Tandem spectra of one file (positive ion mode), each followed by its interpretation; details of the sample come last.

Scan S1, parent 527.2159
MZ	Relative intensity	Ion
57.071	5	C4H9+
71.050	11	C4H7O+
83.050	36	C5H7O+
101.060	7	C5H9O2+
127.016	100	C2H8O4P+
179.047	10	C6H12O4P+
189.031	56	C7H10O4P+
197.058	8	C6H14O5P+
227.068	55	C7H16O6P+
241.062	18	C11H14O4P+
245.094	26	C11H18O4P+
401.209	35	C20H34O6P+
402.212	4
527.218	48	C22H41O10P2+ (precursor)
Which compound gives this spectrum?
Ion C22H41O10P2+, likely [M+H]+ of C22H40O10P2; structure open. Retention 2.2 min.
Structure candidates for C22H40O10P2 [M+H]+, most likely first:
COP(=O)(OC)OCC(CO)(CO)COP(=O)(OC)Oc1ccc(C(C)(C)C)cc1C(C)(C)C (in silico): 0.13
COP(=O)(OC)OCC(CO)(CO)COP(=O)(OC)Oc1c(C(C)(C)C)cccc1C(C)(C)C (in silico): 0.04
other: 0.83

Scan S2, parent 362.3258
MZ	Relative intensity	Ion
57.071	2	C4H9+
70.066	8	C4H8N+
71.086	2	C5H11+
72.081	1	C4H10N+
86.097	2	C5H12N+
88.076	6	C4H10NO+
102.092	4	C5H12NO+
132.102	5	C6H14NO2+
146.118	6	C7H16NO2+
212.237	2	C14H30N+
256.264	22	C16H34NO+
257.267	3
300.290	32	C18H38NO2+ loss of C2H6O2
301.293	5
344.316	2	C20H42NO3+ loss of H2O
362.327	100	C20H44NO4+ (precursor)
Annotation?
Ion formula C20H44NO4+; adduct and structure open. Likely class: Organonitrogen compounds. Retention 2.2 min.

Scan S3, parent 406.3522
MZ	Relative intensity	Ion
57.071	3	C4H9+
59.061	5
70.066	7	C4H8N+
83.050	9	C5H7O+
84.081	1	C5H10N+
86.097	2	C5H12N+
88.076	3	C4H10NO+
88.112	2	C5H14N+
91.933	2
114.091	1	C6H12NO+
132.102	4	C6H14NO2+
146.118	5	C7H16NO2+
212.238	2	C14H30N+
256.263	8	C16H34NO+
300.290	34	C18H38NO2+
301.293	4
332.134	2
344.316	17	C20H42NO3+ loss of C2H6O2
345.319	3
351.040	6
390.275	2
406.353	100	C22H48NO5+ (precursor)
Best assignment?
Ion formula C22H48NO5+; adduct and structure open. Retention 2.2 min.

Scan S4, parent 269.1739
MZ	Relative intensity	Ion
57.071	7	C4H9+
73.065	5	C4H9O+
95.086	7	C7H11+
103.076	5	C5H11O2+
107.086	6	C8H11+
109.102	22	C8H13+
125.096	5	C8H13O+
135.081	11	C9H11O+
137.096	9	C9H13O+
139.075	12	C8H11O2+
149.133	12	C11H17+
151.148	11	C11H19+
167.143	8	C11H19O+
191.143	7	C13H19O+ loss of C2H6O3
193.159	7	C13H21O+ loss of C2H4O3
195.138	100	C12H19O2+ loss of C3H6O2
196.141	10
237.149	5	C14H21O3+ loss of CH4O
269.175	18	C15H25O4+ (precursor)
Annotation?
Ion C15H25O4+, likely [M+H]+ of C15H24O4; structure open. Retention 2.3 min.

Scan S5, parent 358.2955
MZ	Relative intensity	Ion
57.071	6	C4H9+
59.061	24
60.081	9	C3H10N+
71.086	7	C5H11+
85.029	100	C4H5O2+
88.113	8	C5H14N+
99.045	42	C5H7O2+
116.053	7
299.223	7	C17H31O4+ loss of C3H9N
358.296	59	C20H40NO4+ (precursor)
Best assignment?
Lipid: CAR 13:0 (C20H39NO4, [M+H]+). Branching and the place of the chain on the backbone are not determined. Retention 2.5 min.

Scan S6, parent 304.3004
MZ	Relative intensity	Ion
58.066	19	C3H8N+
91.055	69	C7H7+
91.929	3
92.058	3
113.060	53
114.063	3
212.237	26	C14H30N+ loss of C7H8
213.127	4
304.300	100	C21H38N+ (precursor)
What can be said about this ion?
Benzododecinium, CCCCCCCCCCCC[N+](C)(C)Cc1ccccc1 or a close isomer (C21H38N, [M]+). Retention 2.6 min.
Structure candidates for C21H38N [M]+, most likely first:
Benzododecinium, CCCCCCCCCCCC[N+](C)(C)Cc1ccccc1: 0.99
other: 0.01

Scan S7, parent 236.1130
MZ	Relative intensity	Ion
57.034	10	C3H5O+
86.097	4
104.071	11
109.959	6
113.060	11	C6H9O2+
116.968	13
118.123	30
153.948	4
159.065	100	C7H11O4+ loss of C2H7NO2
160.068	6
177.055	4
195.037	6
219.138	4
Identity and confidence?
Ion formula C9H18NO6+; adduct and structure open. Retention 2.6 min.

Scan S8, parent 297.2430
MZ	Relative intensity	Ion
67.055	43	C5H7+
69.071	36	C5H9+
71.086	61	C5H11+
79.055	17	C6H7+
81.071	64	C6H9+
83.086	20	C6H11+
93.070	17	C7H9+
95.086	58	C7H11+
97.102	23	C7H13+
99.081	52	C6H11O+
103.076	19	C5H11O2+
107.086	26	C8H11+
109.102	37	C8H13+
123.117	20	C9H15+
125.097	22	C8H13O+
135.117	19	C10H15+
137.133	17	C10H17+
147.117	30	C11H15+
261.221	32	C18H29O+ loss of 2 H2O
279.232	100	C18H31O2+ loss of H2O
280.236	24
297.243	20	C18H33O3+ (precursor)
Which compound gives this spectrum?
Ion formula C18H33O3+; adduct and structure open. Retention 2.7 min.

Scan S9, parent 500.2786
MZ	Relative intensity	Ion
57.071	25	C4H9+
59.061	61
67.055	25	C5H7+
71.086	31	C5H11+
79.055	17	C6H7+
81.071	19	C6H9+
85.102	24	C6H13+
88.113	32	C5H14N+
91.055	22	C7H7+
93.070	24	C7H9+
95.086	14	C7H11+
101.060	19	C5H9O2+
102.128	22	C6H16N+
105.071	14	C8H9+
111.045	15	C6H7O2+
117.070	11	C9H9+
119.086	16	C9H11+
129.055	29	C6H9O3+
131.086	11	C10H11+
147.065	16	C6H11O4+
359.259	100	C23H35O3+
360.261	13
Identity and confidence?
LPE 20:5, C25H42NO7P, [M+H]+; lysophosphatidylethanolamine by its class-specific fragments. Retention 2.7 min.

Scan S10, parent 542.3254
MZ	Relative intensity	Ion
57.071	7	C4H9+
59.061	25
60.082	8	C3H10N+
71.086	6	C5H11+
86.097	32	C5H12N+
88.113	5	C5H14N+
104.108	66	C5H14NO+
125.000	11	C2H6O4P+
147.117	5	C11H15+
184.074	100
337.024	4
524.316	6	C28H47NO6P+ loss of H2O
525.181	21
526.184	6
542.325	39	C28H49NO7P+ (precursor)
What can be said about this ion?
Fragments are those of a lysophosphatidylcholine. Mass fits LPC 20:5, C28H48NO7P, as [M+H]+. The chain is known only by its carbons and double bonds. Retention 2.7 min.

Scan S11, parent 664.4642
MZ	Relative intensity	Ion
57.071	42	C4H9+
59.061	38
73.029	5	C3H5O2+
87.045	20	C4H7O2+
88.113	6
89.060	100	C4H9O2+
91.930	24
102.128	24
121.065	22	C8H9O+
133.086	49	C6H13O3+
147.081	8	C10H11O+
165.091	6	C10H13O2+
167.106	4
177.112	8
184.074	6
233.190	23	C16H25O+
259.206	5	C18H27O+
277.216	18	C18H29O2+
647.435	38
664.464	76	C34H66NO11+ (precursor)
Best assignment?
Ion formula C34H66NO11+; adduct and structure open. Retention 2.8 min.

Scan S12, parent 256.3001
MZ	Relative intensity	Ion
57.071	2	C4H9+
59.061	4
60.082	7	C3H10N+
71.086	2	C5H11+
88.076	1
89.060	1
91.933	1
256.300	100	C17H38N+ (precursor)
Which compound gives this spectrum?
Ion formula C17H38N+; adduct and structure open. Likely class: Organonitrogen compounds. Retention 2.8 min.

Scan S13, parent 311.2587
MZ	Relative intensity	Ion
57.071	13	C4H9+
59.050	36	C3H7O+
59.061	16
67.055	26	C5H7+
69.071	38	C5H9+
71.086	11	C5H11+
81.071	47	C6H9+
83.086	17	C6H11+
87.044	13	C4H7O2+
93.070	15	C7H9+
95.086	39	C7H11+
103.076	100	C5H11O2+
104.079	15
109.102	13	C8H13+
119.086	10	C9H11+
121.101	13	C9H13+
123.117	14	C9H15+
131.107	16	C7H15O2+
147.117	11	C11H15+
209.116	15
279.231	26	C18H31O2+ loss of CH4O
311.256	12	C19H35O3+ (precursor)
Identity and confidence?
Ion formula C19H35O3+; adduct and structure open. Retention 2.8 min.

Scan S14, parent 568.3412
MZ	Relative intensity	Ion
86.097	20	C5H12N+
125.000	10	C2H6O4P+
184.074	100
568.341	7	C30H51NO7P+ (precursor)
What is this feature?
lysophosphatidylcholine; LPC 22:6; C30H50NO7P; [M+H]+. The chain is known only by its carbons and double bonds. Retention 2.8 min.

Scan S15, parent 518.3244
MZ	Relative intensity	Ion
59.061	19
60.082	7	C3H10N+
86.097	25	C5H12N+
91.932	7
104.108	55	C5H14NO+
125.000	16	C2H6O4P+
147.081	13	C10H11O+
184.074	100
518.325	30	C26H49NO7P+ (precursor)
What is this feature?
lysophosphatidylcholine; LPC 18:3; C26H48NO7P; [M+H]+. Retention 2.9 min.

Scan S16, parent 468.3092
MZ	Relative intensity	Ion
59.061	5
60.082	7	C3H10N+
86.097	29	C5H12N+
104.107	85	C5H14NO+
125.000	13	C2H6O4P+
184.074	100
185.077	4
450.298	8	C22H45NO6P+ loss of H2O
468.309	52	C22H47NO7P+ (precursor)
Identity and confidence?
Lipid: LPC 14:0 (C22H46NO7P, [M+H]+). Retention 2.9 min.

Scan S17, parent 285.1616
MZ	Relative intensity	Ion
57.071	19	C4H9+
95.050	14
147.117	5	C11H15+
173.036	100	C7H10O3P+
174.040	5
229.099	68	C11H18O3P+ loss of C4H8
230.102	7
Best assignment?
Ion C15H26O3P+, likely [M+H]+ of C15H25O3P; structure open. Retention 2.9 min.
Structure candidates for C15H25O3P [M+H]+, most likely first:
(2,4-ditert-butylphenoxy)-methylphosphinic acid, CC(C)(C)c1ccc(OP(C)(=O)O)c(C(C)(C)C)c1: 0.32
(2,4-ditert-butylphenyl) methyl hydrogen phosphite, COP(O)Oc1ccc(C(C)(C)C)cc1C(C)(C)C: 0.18
other: 0.50

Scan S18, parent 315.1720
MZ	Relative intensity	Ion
57.071	11	C4H9+
127.016	4	C2H8O4P+
147.117	4	C11H15+
203.047	100	C8H12O4P+
204.050	6
259.109	74	C12H20O4P+ loss of C4H8
260.113	7
315.172	9	C16H28O4P+ (precursor)
Annotation?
Ion C16H28O4P+, likely [M+H]+ of C16H27O4P; structure open. Retention 2.9 min.
Structure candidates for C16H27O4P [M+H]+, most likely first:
COP(=O)(OC)Oc1ccc(C(C)(C)C)cc1C(C)(C)C (in silico): 0.19
other: 0.81

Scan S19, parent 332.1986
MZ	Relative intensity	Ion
57.071	19	C4H9+
91.928	5
203.047	99	C8H12O4P+
204.051	4
259.109	100	C12H20O4P+ loss of C4H11N
260.114	11
315.172	57	C16H28O4P+ loss of NH3
316.178	4
Identity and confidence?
Ion C16H31NO4P+, likely [M+NH4]+ of C16H27O4P; structure open. Retention 3.0 min.
Structure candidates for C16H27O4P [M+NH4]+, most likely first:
COP(=O)(OC)Oc1ccc(C(C)(C)C)cc1C(C)(C)C (in silico): 0.06
COP(=O)(OC)Oc1cc(C(C)(C)C)cc(C(C)(C)C)c1 (in silico): 0.05
COP(=O)(OC)c1cc(C(C)(C)C)c(O)c(C(C)(C)C)c1 (in silico): 0.03
other: 0.86

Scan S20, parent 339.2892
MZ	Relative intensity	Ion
55.055	9	C4H7+
57.034	6	C3H5O+
57.071	8	C4H9+
59.061	19
67.055	10	C5H7+
69.071	40	C5H9+
71.086	8	C5H11+
81.071	25	C6H9+
83.086	39	C6H11+
88.113	6
91.929	27
93.070	7	C7H9+
95.086	36	C7H11+
97.102	20	C7H13+
109.102	18	C8H13+
111.117	6	C8H15+
121.101	15	C9H13+
135.117	9	C10H15+
247.244	5	C18H31+ loss of C3H8O3
265.254	8	C18H33O+ loss of C3H6O2
330.822	5
339.289	100	C21H39O3+ (precursor)
What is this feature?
Ion formula C21H39O3+; adduct and structure open. Retention 3.0 min.

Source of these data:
Mass spectrometer: Q-Exactive
Preparation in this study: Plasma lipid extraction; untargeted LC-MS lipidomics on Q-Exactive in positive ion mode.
Run type: pooled QC
Study: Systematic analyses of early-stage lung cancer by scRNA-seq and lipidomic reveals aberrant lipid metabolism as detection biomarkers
